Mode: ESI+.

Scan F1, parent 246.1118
84.081	7	C5H10N+
96.044	48	C5H6NO+
123.044	45	C7H7O2+
151.075	100	C9H11O2+ (loss of C5H5NO)
246.112	12	precursor
Identity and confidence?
The ion is C14H16NO3+. Estimated probability 0.99. RT 84 s.

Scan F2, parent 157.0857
97.065	5	C6H9O+ (loss of C2H4O2)
99.044	100	C5H7O2+ (loss of C3H6O)
111.080	4	C7H11O+ (loss of CH2O2)
Identity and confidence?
The ion is C8H13O3+. Estimated probability 1.00. RT 73 s.

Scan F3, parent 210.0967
81.034	11	C5H5O+
87.044	3
89.023	76	C3H5O3+
99.007	11	C4H3O3+
121.065	15
129.018	17	C5H5O4+ (loss of C2H11NO2)
129.054	13	C6H9O3+ (loss of CH7NO3)
135.028	3
139.002	4
147.028	8	C5H7O5+ (loss of C2H9NO)
157.013	8
157.049	30	C7H9O4+ (loss of 2 H2O + NH3)
175.060	100	C7H11O5+ (loss of H2O + NH3)
210.094	3	precursor
What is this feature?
Ion C7H16NO6+, likely [M+NH4]+ of C7H12O6; structure open. Estimated probability 0.98. RT 27 s.

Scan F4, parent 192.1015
118.065	6	C8H8N+ (loss of C3H6O2)
146.060	100	C9H8NO+ (loss of C2H6O)
163.062	4
164.070	6	C9H10NO2+ (loss of C2H4)
174.055	4
192.101	34	precursor
What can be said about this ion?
The ion is C11H14NO2+. Estimated probability 0.93. RT 56 s.

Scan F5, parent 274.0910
81.033	4
84.044	23	C4H6NO+
97.028	81	C5H5O2+
109.028	18	C6H5O2+
114.055	12	C5H8NO2+
127.039	6	C6H7O3+
130.050	100	C5H8NO3+
142.035	3
142.050	18	C6H8NO3+
145.034	17
154.050	12	C7H8NO3+
163.045	14
164.070	13	C9H10NO2+
192.065	28	C10H10NO3+ (loss of CH6O4)
200.076	4
210.076	5	C10H12NO4+ (loss of CH2O2 + H2O)
226.071	16	C10H12NO5+ (loss of CH4O2)
238.070	58	C11H12NO5+ (loss of 2 H2O)
246.081	4
256.081	18	C11H14NO6+ (loss of H2O)
274.091	6	precursor
Identity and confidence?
The ion is C11H16NO7+. Likely class: Carboxylic acids and derivatives. Estimated probability 0.99. RT 23 s.
Chance of each structure for C11H17NO8 [M+H-H2O]+: N-Fructosyl pyroglutamate, O=C(O)C1CCC(=O)N1CC1(O)OC(CO)C(O)C1O: 12%; O=C(O)C1CCC(=O)N1CC1(O)OCC(O)C(O)C1O: 7%; O=C(CN1C(=O)CCC1C(=O)O)C(O)C(O)C(O)CO: 4%; none of these: 77%

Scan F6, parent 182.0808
111.044	22	C6H7O2+ (loss of C3H5NO)
124.039	100	C6H6NO2+ (loss of C3H6O)
136.076	4
139.075	10	C8H11O2+ (loss of HNCO)
164.070	5	C9H10NO2+ (loss of H2O)
165.054	3
182.081	29	precursor
What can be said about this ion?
Ion C9H12NO3+, likely [M+H]+ of C9H11NO3; structure open. Likely class: Pyridines and derivatives. Estimated probability 0.97. RT 80 s.

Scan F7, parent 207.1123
84.044	5	C4H6NO+
106.028	40	C6H4NO+
148.075	100	C9H10NO+ (loss of C2H5NO)
189.102	3
207.112	32	precursor
What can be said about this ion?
Ion C11H15N2O2+, likely [M+H]+ of C11H14N2O2; structure open. Likely class: Organooxygen compounds. Estimated probability 0.89. RT 69 s.
Chance of each structure for C11H14N2O2 [M+H]+: N-methyl-N-(4-oxo-4-pyridin-3-ylbutyl)formamide, CN(C=O)CCCC(=O)c1cccnc1: 44%; none of these: 56%

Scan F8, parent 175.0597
84.960	29
85.028	3
87.008	9	C3H3O3+ (loss of C4H8O2)
87.044	6	C4H7O2+ (loss of C3H4O3)
89.023	69	C3H5O3+ (loss of C4H6O2)
94.065	6
99.007	100	C4H3O3+ (loss of C3H8O2)
100.991	19
101.023	5	C4H5O3+ (loss of C3H6O2)
102.970	9
111.008	3
111.044	3
119.001	20
120.980	6
121.076	12
129.018	8	C5H5O4+ (loss of C2H6O)
129.054	11	C6H9O3+ (loss of CH2O2)
129.074	6
139.002	7
144.080	12
146.096	11
146.996	9
157.049	59	C7H9O4+ (loss of H2O)
158.096	4
165.007	24
175.060	33	precursor
What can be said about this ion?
The ion is C7H11O5+. Estimated probability 0.99. RT 24 s.
Chance of each structure for C7H10O5 [M+H]+: 2-hydroxy-4-oxo-4-prop-2-enoxybutanoic acid, C=CCOC(=O)CC(O)C(=O)O: 15%; 2-[(4S)-2,2-dimethyl-5-oxo-1,3-dioxolan-4-yl]acetic acid, CC1(C)OC(=O)C(CC(=O)O)O1: 4%; none of these: 81%

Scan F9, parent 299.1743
80.049	4	C5H6N+
84.081	7	C5H10N+
106.065	5	C7H8N+
123.044	4
137.059	100	C8H9O2+
149.107	8	C9H13N2+
151.075	10	C9H11O2+
163.123	64	C10H15N2+
299.173	7	precursor
What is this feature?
The ion is C18H23N2O2+. Likely class: Phenols. Estimated probability 0.92. RT 30 s.

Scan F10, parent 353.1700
111.044	1
121.076	1
161.107	1
163.123	1
177.102	2	C10H13N2O+
188.057	1
201.102	2
202.073	3
203.081	23	C11H11N2O2+
205.097	1
216.089	5	C12H12N2O2+•
217.097	29	C12H13N2O2+
219.112	1
231.113	8	C13H15N2O2+
233.092	2	C12H13N2O3+
244.084	5
245.128	18	C14H17N2O2+
247.107	16	C13H15N2O3+
259.107	21	C14H15N2O3+ (loss of C3H10O3)
262.094	2
275.115	1
277.117	44	C14H17N2O4+ (loss of C3H8O2)
295.128	4	C14H19N2O5+ (loss of C3H6O)
317.149	2
335.160	19	C17H23N2O5+ (loss of H2O)
353.170	100	precursor
What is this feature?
Best ion formula, uncertain: C17H25N2O6+. Estimated probability 0.70. RT 92 s.

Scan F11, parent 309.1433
189.065	2	C10H9N2O2+
202.073	3	C11H10N2O2+•
203.081	3	C11H11N2O2+
216.089	1
217.097	10	C12H13N2O2+ (loss of C3H8O3)
218.104	1
219.113	1
231.112	25	C13H15N2O2+ (loss of C2H6O3)
232.084	1
233.092	1
244.084	4	C13H12N2O3+•
245.091	2	C13H13N2O3+ (loss of C2H8O2)
245.128	3	C14H17N2O2+ (loss of CH2O2 + H2O)
247.107	3	C13H15N2O3+ (loss of C2H6O2)
261.123	8	C14H17N2O3+ (loss of CH4O2)
262.094	4	C13H14N2O4+•
263.102	2	C13H15N2O4+ (loss of C2H6O)
273.122	10	C15H17N2O3+ (loss of 2 H2O)
280.104	2
291.133	18	C15H19N2O4+ (loss of H2O)
309.143	100	precursor
Annotation?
Ion C15H21N2O5+, likely [M+H]+ of C15H20N2O5; structure open. Estimated probability 0.92. RT 76 s.

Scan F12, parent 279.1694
120.080	4
130.065	8	C9H8N+
161.107	100	C10H13N2+
221.128	15	C12H17N2O2+ (loss of C3H6O)
279.169	38	precursor
What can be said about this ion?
Best ion formula, uncertain: C15H23N2O3+. Estimated probability 0.73. RT 31 s.

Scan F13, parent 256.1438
106.065	3
108.044	4
118.065	3
119.060	4
120.068	20	C7H8N2+•
130.065	5	C9H8N+
132.080	7	C9H10N+
133.076	31	C8H9N2+
149.107	11	C9H13N2+
157.076	4
159.091	7	C10H11N2+ (loss of C5H7NO)
192.065	4
209.107	3
221.107	5	C15H13N2+ (loss of H2O + NH3)
238.133	100	C15H16N3+ (loss of H2O)
256.144	97	precursor
Annotation?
Ion C15H18N3O+, likely [M+H]+ of C15H17N3O; structure open. Estimated probability 0.99. RT 31 s.

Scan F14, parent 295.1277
202.073	4	C11H10N2O2+•
203.081	15	C11H11N2O2+ (loss of C3H8O3)
204.089	2
205.097	1
216.089	2
217.097	31	C12H13N2O2+ (loss of C2H6O3)
231.112	6	C13H15N2O2+ (loss of CH2O2 + H2O)
232.084	1
233.092	3	C12H13N2O3+ (loss of C2H6O2)
244.084	4	C13H12N2O3+•
247.107	10	C13H15N2O3+ (loss of CH4O2)
259.107	14	C14H15N2O3+ (loss of 2 H2O)
262.094	2
277.117	21	C14H17N2O4+ (loss of H2O)
295.128	100	precursor
Best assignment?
Ion C14H19N2O5+, likely [M+H]+ of C14H18N2O5; structure open. Estimated probability 0.85. RT 35 s.

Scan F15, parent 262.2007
83.049	7	C5H7O+
83.085	12	C6H11+
93.070	6	C7H9+
95.049	7	C6H7O+
95.085	4	C7H11+
97.065	8	C6H9O+
107.085	10	C8H11+
109.065	11	C7H9O+
109.101	14	C8H13+
121.101	17	C9H13+
123.116	4	C9H15+
125.096	5	C8H13O+
131.085	5	C10H11+
133.101	25	C10H13+
147.117	10	C11H15+
149.132	7	C11H17+
151.112	36	C10H15O+
153.091	7
163.148	6	C12H19+ (loss of CH9NO4)
167.143	39	C11H19O+ (loss of C2H9NO3)
173.132	18	C13H17+ (loss of H11NO4)
175.075	5
184.075	4
189.073	4
191.142	13	C13H19O+ (loss of H9NO3)
209.153	100	C13H21O2+ (loss of 2 H2O + NH3)
216.102	19
227.163	6	C13H23O3+ (loss of H2O + NH3)
What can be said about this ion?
Ion C13H28NO4+, likely [M+NH4]+ of C13H24O4; structure open. Estimated probability 0.94. RT 91 s.

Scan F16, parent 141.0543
81.033	22	C5H5O+ (loss of C2H4O2)
95.049	12	C6H7O+ (loss of CH2O2)
123.044	100	C7H7O2+ (loss of H2O)
141.054	10	precursor
What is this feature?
Ion C7H9O3+, likely [M+H]+ of C7H8O3; structure open. Estimated probability 0.92. RT 44 s.
Chance of each structure for C7H8O3 [M+H]+: 2-(2-oxopropyl)-2H-furan-5-one, CC(=O)CC1C=CC(=O)O1: 7%; 4-(2-oxopropyl)-2H-furan-5-one, CC(=O)CC1=CCOC1=O: 5%; 1-acetyl-3-oxabicyclo[3.1.0]hexan-2-one, CC(=O)C12CC1COC2=O: 4%; 5-acetyl-5-methylfuran-2-one, CC(=O)C1(C)C=CC(=O)O1: 3%; 4-acetyl-2,3-dihydropyran-6-one, CC(=O)C1=CC(=O)OCC1: 3%; none of these: 78%

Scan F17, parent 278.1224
97.028	6	C5H5O2+
100.075	7	C5H10NO+
116.070	21	C5H10NO2+
127.039	4
128.070	43	C6H10NO2+
196.096	4	C10H14NO3+ (loss of CH6O4)
212.055	3
214.107	20	C10H16NO4+ (loss of CH2O2 + H2O)
232.117	27	C10H18NO5+ (loss of CH2O2)
242.102	62	C11H16NO5+ (loss of 2 H2O)
260.079	4
260.112	100	C11H18NO6+ (loss of H2O)
278.122	8	precursor
What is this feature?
Ion C11H20NO7+, likely [M+H]+ of C11H19NO7; structure open. Likely class: Carboxylic acids and derivatives. Estimated probability 0.97. RT 22 s.
Chance of each structure for C11H19NO7 [M+H]+: N-(1-Deoxy-1-fructosyl)proline, O=C(O)C1CCCN1CC1(O)OC(CO)C(O)C1O: 27%; O=C(O)C1CCCN1CC1(O)OCC(O)C(O)C1O: 16%; O=C(OCC1OC(O)C(O)C(O)C1O)C1CCCN1: 4%; O=CC(O)C(O)C(O)C(O)CN1CCCC1C(=O)O (in silico): 4%; none of these: 49%

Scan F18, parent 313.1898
80.049	4
84.081	8	C5H10N+
106.065	5	C7H8N+
123.044	38	C7H7O2+
137.059	5	C8H9O2+
151.075	100	C9H11O2+
163.123	70	C10H15N2+
177.102	6	C10H13N2O+
What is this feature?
The ion is C19H25N2O2+. Estimated probability 0.91. RT 42 s.

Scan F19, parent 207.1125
94.065	5	C6H8N+
100.075	1
106.029	9	C6H4NO+
106.065	1
111.044	1	C6H7O2+ (loss of C5H8N2)
124.075	1
128.070	1	C6H10NO2+ (loss of C5H5N)
132.080	2	C9H10N+ (loss of C2H5NO2)
147.091	16	C9H11N2+ (loss of C2H4O2)
148.075	30	C9H10NO+ (loss of C2H5NO)
161.107	6	C10H13N2+ (loss of CH2O2)
163.123	7	C10H15N2+ (loss of CO2)
165.102	2	C9H13N2O+ (loss of C2H2O)
179.118	1	C10H15N2O+ (loss of CO)
189.076	2
189.102	4	C11H13N2O+ (loss of H2O)
207.112	100	precursor
What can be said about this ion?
Ion C11H15N2O2+, likely [M+H]+ of C11H14N2O2; structure open. Likely class: Organooxygen compounds. Estimated probability 0.94. RT 44 s.
Chance of each structure for C11H14N2O2 [M+H]+: N-(4-oxo-4-pyridin-3-ylbutyl)acetamide, CC(=O)NCCCC(=O)c1cccnc1 (in silico): 14%; N-methyl-N-(4-oxo-4-pyridin-3-ylbutyl)formamide, CN(C=O)CCCC(=O)c1cccnc1: 6%; none of these: 80%

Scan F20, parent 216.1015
93.070	5	C7H9+
96.044	24	C5H6NO+
121.065	100	C8H9O+ (loss of C5H5NO)
198.076	5
216.102	17	precursor
Best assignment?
Ion C13H14NO2+, likely [M+H]+ of C13H13NO2; structure open. Estimated probability 0.78. RT 45 s.
Chance of each structure for C13H14NO2 [M]+: Oc1ccc(CC[n+]2cccc(O)c2)cc1 (in silico): 19%; none of these: 81%

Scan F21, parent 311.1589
106.065	3
130.065	10	C9H8N+
132.080	13	C9H10N+
149.107	5	C9H13N2+
161.107	22	C10H13N2+
227.118	3
275.138	10	C15H19N2O3+ (loss of 2 H2O)
293.149	100	C15H21N2O4+ (loss of H2O)
311.158	18	precursor
Annotation?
Ion C15H23N2O5+, likely [M+H]+ of C15H22N2O5; structure open. Estimated probability 0.84. RT 23 s.
Chance of each structure for C15H22N2O5 [M+H]+: CN(C)c1ccc(C=NC2C(O)OC(CO)C(O)C2O)cc1: 13%; OC1COC(O)(CN2CCCC2c2cccnc2)C(O)C1O: 4%; none of these: 83%

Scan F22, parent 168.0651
84.960	4
112.039	11	C5H6NO2+ (loss of C3H4O)
122.060	74	C7H8NO+ (loss of CH2O2)
140.034	21	C6H6NO3+ (loss of C2H4)
150.055	100	C8H8NO2+ (loss of H2O)
168.065	24	precursor
Which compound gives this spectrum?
Ion C8H10NO3+, likely [M+H]+ of C8H9NO3; structure open. Estimated probability 0.77. RT 64 s.

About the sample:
Instrument: Q Exactive
Run type: standard
Method: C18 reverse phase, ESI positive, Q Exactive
Material: tobacco stain extract
Extract: methanol-water (1:1)
Data set: phase2 1000 teeth
Repository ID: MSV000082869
